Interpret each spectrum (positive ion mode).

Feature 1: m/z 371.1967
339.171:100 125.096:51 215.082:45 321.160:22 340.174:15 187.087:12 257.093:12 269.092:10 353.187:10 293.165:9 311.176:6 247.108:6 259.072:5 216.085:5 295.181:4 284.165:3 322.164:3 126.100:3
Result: Ion C21H27N2O4+, likely [M+H]+ of C21H26N2O4; structure open. (p = 0.88). RT 6.7 min.
Peaks:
125.096 C8H13O+
187.087 C11H11N2O+
215.082 C12H11N2O2+
247.108 C13H15N2O3+
257.093 C14H13N2O3+
259.072 C13H11N2O4+
269.092 C15H13N2O3+
293.165 C19H21N2O+ loss of C2H6O3
311.176 C19H23N2O2+ loss of C2H4O2
321.160 C20H21N2O2+ loss of CH6O2
339.171 C20H23N2O3+ loss of CH4O
353.187 C21H25N2O3+ loss of H2O

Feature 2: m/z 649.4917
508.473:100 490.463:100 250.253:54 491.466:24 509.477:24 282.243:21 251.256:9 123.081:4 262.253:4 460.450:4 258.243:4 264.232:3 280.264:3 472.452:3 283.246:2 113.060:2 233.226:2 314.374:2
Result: Ion C34H70N2O7P+, likely [M+H]+ of C34H69N2O7P; structure open. (p = 1.00). RT 7.7 min.
Peaks:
123.081 C8H11O+
250.253 C17H32N+
262.253 C18H32N+
282.243 C17H32NO2+
460.450 C31H58NO+
490.463 C32H60NO2+
508.473 C32H62NO3+

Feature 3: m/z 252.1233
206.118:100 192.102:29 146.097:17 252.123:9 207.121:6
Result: Ion C13H18NO4+, likely [M+H]+ of C13H17NO4; structure open. (p = 0.99). RT 1.7 min.
Peaks:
146.097 C10H12N+
192.102 C11H14NO2+ loss of C2H4O2
206.118 C12H16NO2+ loss of CH2O2
252.123 C13H18NO4+ (precursor)
Structure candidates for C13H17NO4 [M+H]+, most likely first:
COC(=O)C(C)NC(Cc1ccccc1)C(=O)O (in silico) 10%
1-methyl hydrogen 3-phenyl-2(s),2'(s)-iminodipropionate, COC(=O)C(Cc1ccccc1)NC(C)C(=O)O 8%
CC(CC(=O)O)NC(Cc1ccccc1)C(=O)O (in silico) 4%
none of these 78%

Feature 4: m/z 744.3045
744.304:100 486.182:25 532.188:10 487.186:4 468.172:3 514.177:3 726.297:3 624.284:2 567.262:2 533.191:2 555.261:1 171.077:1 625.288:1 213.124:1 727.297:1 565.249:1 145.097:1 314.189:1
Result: Level 4: C36H43F2N5O10 | [M+H]+. RT 4.8 min.
Peaks:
514.177 C26H26F2N3O6+
726.297 C36H42F2N5O9+ loss of H2O
744.304 C36H44F2N5O10+ (precursor)

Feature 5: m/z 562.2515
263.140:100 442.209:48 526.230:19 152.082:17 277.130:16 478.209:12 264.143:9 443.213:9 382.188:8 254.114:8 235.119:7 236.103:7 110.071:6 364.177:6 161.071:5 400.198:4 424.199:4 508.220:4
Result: Ion C26H36N5O9+, likely [M+H]+ of C26H35N5O9; structure open. (p = 1.00). RT 2.0 min.
Peaks:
110.071 C5H8N3+
152.082 C7H10N3O+
161.071 C9H9N2O+
235.119 C11H15N4O2+
236.103 C11H14N3O3+
254.114 C11H16N3O4+
263.140 C14H19N2O3+
277.130 C13H17N4O3+
382.188 C20H24N5O3+
400.198 C20H26N5O4+
424.199 C22H26N5O4+
508.220 C26H30N5O6+ loss of 3 H2O
526.230 C26H32N5O7+ loss of 2 H2O

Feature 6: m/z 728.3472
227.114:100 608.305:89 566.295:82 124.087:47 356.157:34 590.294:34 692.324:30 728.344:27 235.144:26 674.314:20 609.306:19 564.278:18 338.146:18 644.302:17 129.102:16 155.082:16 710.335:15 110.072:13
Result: Ion C38H44F2N9O4+; neutral C38H43F2N9O4, RDBE 21; structure open. RT 2.1 min.
Peaks:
110.072 C5H8N3+
124.087 C6H10N3+
129.102 C6H13N2O+
235.144 C13H19N2O2+
692.324 C38H41FN8O4+•
710.335 C38H42F2N9O3+ loss of H2O
728.344 C38H44F2N9O4+ (precursor)

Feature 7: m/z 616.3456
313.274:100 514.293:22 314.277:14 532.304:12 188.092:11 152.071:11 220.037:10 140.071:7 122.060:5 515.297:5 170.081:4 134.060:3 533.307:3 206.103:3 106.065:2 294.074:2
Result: Ion C27H55NO12P+, likely [M+H]+ of C27H54NO12P; structure open. Likely class: Glycerophospholipids. (p = 0.90). RT 7.1 min.
Peaks:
122.060 C7H8NO+
140.071 C7H10NO2+
152.071 C8H10NO2+
188.092 C8H14NO4+
220.037 C7H11NO5P+
313.274 C19H37O3+
514.293 C26H45NO7P+
532.304 C26H47NO8P+ loss of CH8O4
Structure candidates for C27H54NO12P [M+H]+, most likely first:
CCCCCCCCCCCCCCCC(=O)OCC(O)COP(=O)(O)OCCNCC1(O)OCC(O)C(O)C1O 41%
CCCCCCCCCCCCCCCC(=O)OC(CO)COP(=O)(O)OCCNCC1(O)OCC(O)C(O)C1O 13%
none of these 46%

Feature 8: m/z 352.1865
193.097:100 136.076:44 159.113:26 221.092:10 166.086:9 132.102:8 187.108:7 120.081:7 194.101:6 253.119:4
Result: Ion C17H26N3O5+, likely [M+H]+ of C17H25N3O5; structure open. (p = 0.96). RT 2.3 min.
Peaks:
132.102 C6H14NO2+
159.113 C7H15N2O2+
166.086 C9H12NO2+
187.108 C8H15N2O3+
193.097 C10H13N2O2+
221.092 C11H13N2O3+
Structure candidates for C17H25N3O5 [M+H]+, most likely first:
Gly-Tyr-Ile, CCC(C)C(NC(=O)C(Cc1ccc(O)cc1)NC(=O)CN)C(=O)O 11%
Gly-Tyr-Leu, CC(C)CC(NC(=O)C(Cc1ccc(O)cc1)NC(=O)CN)C(=O)O 10%
none of these 79%

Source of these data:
Organism or sample type: Mycobacterium sp. OK889
Acquired on: Q Exactive
Study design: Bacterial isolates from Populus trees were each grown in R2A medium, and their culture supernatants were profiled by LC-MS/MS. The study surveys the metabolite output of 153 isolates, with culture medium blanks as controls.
Medium: R2A
Extract: methanol-water (1:1)
Strain: Mycobacterium sp. OK889
Method: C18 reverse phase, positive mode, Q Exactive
Material: culture supernatant
Project: Populus trees 153 microbial isolates
